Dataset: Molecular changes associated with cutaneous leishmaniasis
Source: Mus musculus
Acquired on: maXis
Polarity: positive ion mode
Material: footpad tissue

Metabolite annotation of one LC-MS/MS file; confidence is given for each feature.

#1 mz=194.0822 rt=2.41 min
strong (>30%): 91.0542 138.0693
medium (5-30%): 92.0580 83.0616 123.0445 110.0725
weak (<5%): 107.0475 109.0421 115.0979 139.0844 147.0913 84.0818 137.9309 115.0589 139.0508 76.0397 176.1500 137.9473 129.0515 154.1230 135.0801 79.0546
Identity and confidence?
The ion is C10H12NO3+. Confidence 0.99.
Peak formulas, by exact mass: 91.0542: C7H7+; 123.0445: C7H7O2+ (loss of C3H5NO)

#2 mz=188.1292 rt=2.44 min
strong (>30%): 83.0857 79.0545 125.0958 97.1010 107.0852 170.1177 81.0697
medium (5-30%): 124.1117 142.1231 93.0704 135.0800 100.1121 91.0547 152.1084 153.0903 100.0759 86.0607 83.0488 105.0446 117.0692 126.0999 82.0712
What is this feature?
C9H18NO3+; most likely C9H17NO3 as [M+H]+. No structure assigned. Likely class: Fatty Acyls. Confidence 0.95.
Candidates for C9H17NO3 [M+H]+, with the chance of each: 9-amino-9-oxononanoic acid, NC(=O)CCCCCCCC(=O)O, p=44%; other, p=56%
Peak formulas, by exact mass: 79.0545: C6H7+; 81.0697: C6H9+; 83.0488: C5H7O+; 83.0857: C6H11+; 86.0607: C4H8NO+; 91.0547: C7H7+ (loss of C2H11NO3); 93.0704: C7H9+ (loss of C2H9NO3); 97.1010: C7H13+ (loss of C2H5NO3); 100.0759: C5H10NO+ (loss of C4H8O2); 100.1121: C6H14N+ (loss of C3H4O3); 107.0852: C8H11+ (loss of CH7NO3); 117.0692: C9H9+ (loss of H9NO3); 124.1117: C8H14N+ (loss of CH2O2 + H2O); 125.0958: C8H13O+ (loss of CH5NO2); 135.0800: C9H11O+ (loss of 2 H2O + NH3); 142.1231: C8H16NO+ (loss of CH2O2); 152.1084: C9H14NO+ (loss of 2 H2O); 153.0903: C9H13O2+ (loss of H2O + NH3); 170.1177: C9H16NO2+ (loss of H2O)

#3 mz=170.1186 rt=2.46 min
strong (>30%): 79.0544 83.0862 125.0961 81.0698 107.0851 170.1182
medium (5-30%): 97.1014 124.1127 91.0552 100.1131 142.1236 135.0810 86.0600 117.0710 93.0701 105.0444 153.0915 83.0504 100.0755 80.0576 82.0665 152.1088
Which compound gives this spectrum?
The ion is C9H16NO2+. Confidence 1.00.
Peak formulas, by exact mass: 79.0544: C6H7+ (loss of C3H9NO2); 81.0698: C6H9+ (loss of C3H7NO2); 82.0665: C5H8N+ (loss of C4H8O2); 83.0504: C5H7O+ (loss of C4H9NO); 83.0862: C6H11+ (loss of C3H5NO2); 86.0600: C4H8NO+ (loss of C5H8O); 91.0552: C7H7+ (loss of C2H9NO2); 93.0701: C7H9+ (loss of C2H7NO2); 97.1014: C7H13+ (loss of C2H3NO2); 100.0755: C5H10NO+ (loss of C4H6O); 100.1131: C6H14N+ (loss of C3H2O2); 107.0851: C8H11+ (loss of CH5NO2); 117.0710: C9H9+ (loss of 2 H2O + NH3); 124.1127: C8H14N+ (loss of CH2O2); 125.0961: C8H13O+ (loss of CH3NO); 135.0810: C9H11O+ (loss of H2O + NH3); 142.1236: C8H16NO+ (loss of CO); 152.1088: C9H14NO+ (loss of H2O); 153.0915: C9H13O2+ (loss of NH3); 170.1182: precursor

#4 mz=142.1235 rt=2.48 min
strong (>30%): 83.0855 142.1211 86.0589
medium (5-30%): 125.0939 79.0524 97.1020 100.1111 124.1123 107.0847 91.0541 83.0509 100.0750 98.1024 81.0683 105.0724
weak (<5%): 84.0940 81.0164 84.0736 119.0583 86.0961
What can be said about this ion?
Unknown.

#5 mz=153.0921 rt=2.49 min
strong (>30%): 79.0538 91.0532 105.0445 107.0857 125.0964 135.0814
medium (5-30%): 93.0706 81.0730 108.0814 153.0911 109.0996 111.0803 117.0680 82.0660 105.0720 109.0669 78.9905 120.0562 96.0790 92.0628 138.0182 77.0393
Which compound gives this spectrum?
The ion is C9H13O2+. Confidence 0.99.
Peak formulas, by exact mass: 77.0393: C6H5+ (loss of C3H8O2); 79.0538: C6H7+ (loss of C3H6O2); 91.0532: C7H7+ (loss of C2H6O2); 93.0706: C7H9+ (loss of C2H4O2); 107.0857: C8H11+ (loss of CH2O2); 111.0803: C7H11O+ (loss of C2H2O); 125.0964: C8H13O+ (loss of CO); 135.0814: C9H11O+ (loss of H2O); 153.0911: precursor

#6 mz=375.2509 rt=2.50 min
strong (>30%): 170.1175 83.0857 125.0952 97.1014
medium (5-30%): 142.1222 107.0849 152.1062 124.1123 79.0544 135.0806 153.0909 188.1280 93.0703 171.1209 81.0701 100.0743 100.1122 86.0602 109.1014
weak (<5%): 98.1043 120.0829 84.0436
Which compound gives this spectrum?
The ion is C18H35N2O6+. Confidence 0.93.
Peak formulas, by exact mass: 79.0544: C6H7+; 81.0701: C6H9+; 83.0857: C6H11+; 86.0602: C4H8NO+; 93.0703: C7H9+; 97.1014: C7H13+; 100.0743: C5H10NO+; 100.1122: C6H14N+; 107.0849: C8H11+; 109.1014: C8H13+; 124.1123: C8H14N+; 125.0952: C8H13O+; 135.0806: C9H11O+; 142.1222: C8H16NO+; 152.1062: C9H14NO+; 153.0909: C9H13O2+; 170.1175: C9H16NO2+; 188.1280: C9H18NO3+

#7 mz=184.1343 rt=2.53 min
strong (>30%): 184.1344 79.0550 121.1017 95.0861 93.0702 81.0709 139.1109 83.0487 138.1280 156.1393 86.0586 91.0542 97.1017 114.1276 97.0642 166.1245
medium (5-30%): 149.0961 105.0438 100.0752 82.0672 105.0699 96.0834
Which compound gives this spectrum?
The ion is C10H18NO2+. Confidence 1.00.
Peak formulas, by exact mass: 79.0550: C6H7+; 81.0709: C6H9+; 83.0487: C5H7O+; 86.0586: C4H8NO+ (loss of C6H10O); 91.0542: C7H7+ (loss of C3H11NO2); 93.0702: C7H9+ (loss of C3H9NO2); 95.0861: C7H11+ (loss of C3H7NO2); 97.0642: C6H9O+ (loss of C4H9NO); 97.1017: C7H13+ (loss of C3H5NO2); 100.0752: C5H10NO+ (loss of C5H8O); 105.0699: C8H9+ (loss of C2H9NO2); 114.1276: C7H16N+ (loss of C3H2O2); 121.1017: C9H13+ (loss of CH5NO2); 138.1280: C9H16N+ (loss of CH2O2); 139.1109: C9H15O+ (loss of CH3NO); 149.0961: C10H13O+ (loss of H2O + NH3); 156.1393: C9H18NO+ (loss of CO); 166.1245: C10H16NO+ (loss of H2O); 184.1344: precursor

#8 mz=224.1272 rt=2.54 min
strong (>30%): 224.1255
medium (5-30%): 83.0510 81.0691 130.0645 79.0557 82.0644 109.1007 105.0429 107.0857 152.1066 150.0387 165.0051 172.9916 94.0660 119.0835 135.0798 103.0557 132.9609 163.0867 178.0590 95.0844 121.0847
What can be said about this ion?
C10H19NNaO3+; most likely C10H19NO3 as [M+Na]+. No structure assigned. Likely class: Fatty Acyls. This ion alone may not settle the call. Confidence 0.91.
Peak formulas, by exact mass: 79.0557: C6H7+; 83.0510: C5H7O+; 94.0660: C6H8N+; 103.0557: C8H7+; 107.0857: C8H11+; 109.1007: C8H13+; 121.0847: C5H13O3+; 152.1066: C9H14NO+ (loss of CH5NaO2); 224.1255: precursor

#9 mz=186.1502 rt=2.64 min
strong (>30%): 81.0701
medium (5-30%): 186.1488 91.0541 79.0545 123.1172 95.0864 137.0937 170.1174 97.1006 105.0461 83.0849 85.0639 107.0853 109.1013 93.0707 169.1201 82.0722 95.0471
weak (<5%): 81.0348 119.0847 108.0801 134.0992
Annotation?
The ion is C10H20NO2+. Confidence 1.00.
Candidates for C10H19NO2 [M+H]+, with the chance of each: Atagabalin, CC1CC(CN)(CC(=O)O)CC1C, p=26%; other, p=74%
Peak formulas, by exact mass: 79.0545: C6H7+; 81.0348: C5H5O+; 81.0701: C6H9+; 83.0849: C6H11+; 85.0639: C5H9O+; 91.0541: C7H7+ (loss of C3H13NO2); 93.0707: C7H9+ (loss of C3H11NO2); 95.0864: C7H11+ (loss of C3H9NO2); 97.1006: C7H13+ (loss of C3H7NO2); 107.0853: C8H11+ (loss of C2H9NO2); 109.1013: C8H13+ (loss of C2H7NO2); 119.0847: C9H11+ (loss of CH9NO2); 123.1172: C9H15+ (loss of CH5NO2); 170.1174: C9H16NO2+ (loss of CH4); 186.1488: precursor

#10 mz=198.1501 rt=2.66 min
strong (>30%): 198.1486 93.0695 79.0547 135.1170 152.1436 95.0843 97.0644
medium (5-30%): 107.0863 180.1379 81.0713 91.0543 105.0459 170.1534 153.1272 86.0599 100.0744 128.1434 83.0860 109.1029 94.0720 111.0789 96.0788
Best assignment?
The ion is C11H20NO2+. Confidence 1.00.
Peak formulas, by exact mass: 79.0547: C6H7+; 81.0713: C6H9+; 83.0860: C6H11+; 86.0599: C4H8NO+; 91.0543: C7H7+; 93.0695: C7H9+; 95.0843: C7H11+; 97.0644: C6H9O+; 100.0744: C5H10NO+ (loss of C6H10O); 107.0863: C8H11+ (loss of C3H9NO2); 109.1029: C8H13+ (loss of C3H7NO2); 128.1434: C8H18N+ (loss of C3H2O2); 135.1170: C10H15+ (loss of CH5NO2); 152.1436: C10H18N+ (loss of CH2O2); 153.1272: C10H17O+ (loss of CH3NO); 170.1534: C10H20NO+ (loss of CO); 180.1379: C11H18NO+ (loss of H2O); 198.1486: precursor

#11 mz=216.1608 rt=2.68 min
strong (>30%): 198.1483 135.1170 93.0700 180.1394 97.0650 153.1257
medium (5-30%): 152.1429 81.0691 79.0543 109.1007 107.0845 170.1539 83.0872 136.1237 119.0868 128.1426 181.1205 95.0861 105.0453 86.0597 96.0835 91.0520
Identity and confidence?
C11H22NO3+; most likely C11H21NO3 as [M+H]+. No structure assigned. Confidence 0.96.
Candidates for C11H21NO3 [M+H]+, with the chance of each: 11-amino-11-oxoundecanoic acid, NC(=O)CCCCCCCCCC(=O)O (in silico), p=19%; 11-amino-2-oxoundecanoic acid, NCCCCCCCCCC(=O)C(=O)O, p=3%; other, p=78%
Peak formulas, by exact mass: 79.0543: C6H7+; 81.0691: C6H9+; 83.0872: C6H11+; 86.0597: C4H8NO+; 93.0700: C7H9+; 95.0861: C7H11+; 97.0650: C6H9O+; 107.0845: C8H11+; 109.1007: C8H13+; 119.0868: C9H11+ (loss of C2H11NO3); 128.1426: C8H18N+ (loss of C3H4O3); 135.1170: C10H15+ (loss of CH7NO3); 152.1429: C10H18N+ (loss of CH2O2 + H2O); 170.1539: C10H20NO+ (loss of CH2O2); 180.1394: C11H18NO+ (loss of 2 H2O); 198.1483: C11H20NO2+ (loss of H2O)

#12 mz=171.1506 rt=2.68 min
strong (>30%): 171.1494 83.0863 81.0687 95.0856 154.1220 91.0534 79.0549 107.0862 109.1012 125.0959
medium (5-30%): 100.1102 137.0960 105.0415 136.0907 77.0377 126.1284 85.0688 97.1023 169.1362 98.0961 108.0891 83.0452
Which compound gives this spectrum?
Tentative composition C9H19N2O+. Confidence 0.72.
Peak formulas, by exact mass: 77.0377: C6H5+ (loss of C3H14N2O); 79.0549: C6H7+ (loss of C3H12N2O); 81.0687: C6H9+ (loss of C3H10N2O); 83.0863: C6H11+ (loss of C3H8N2O); 91.0534: C7H7+ (loss of C2H12N2O); 95.0856: C7H11+ (loss of C2H8N2O); 97.1023: C7H13+ (loss of C2H6N2O); 98.0961: C6H12N+ (loss of C3H7NO); 107.0862: C8H11+ (loss of CH8N2O); 109.1012: C8H13+ (loss of CH6N2O); 125.0959: C8H13O+ (loss of CH6N2); 126.1284: C8H16N+ (loss of CH3NO); 154.1220: C9H16NO+ (loss of NH3); 171.1494: precursor
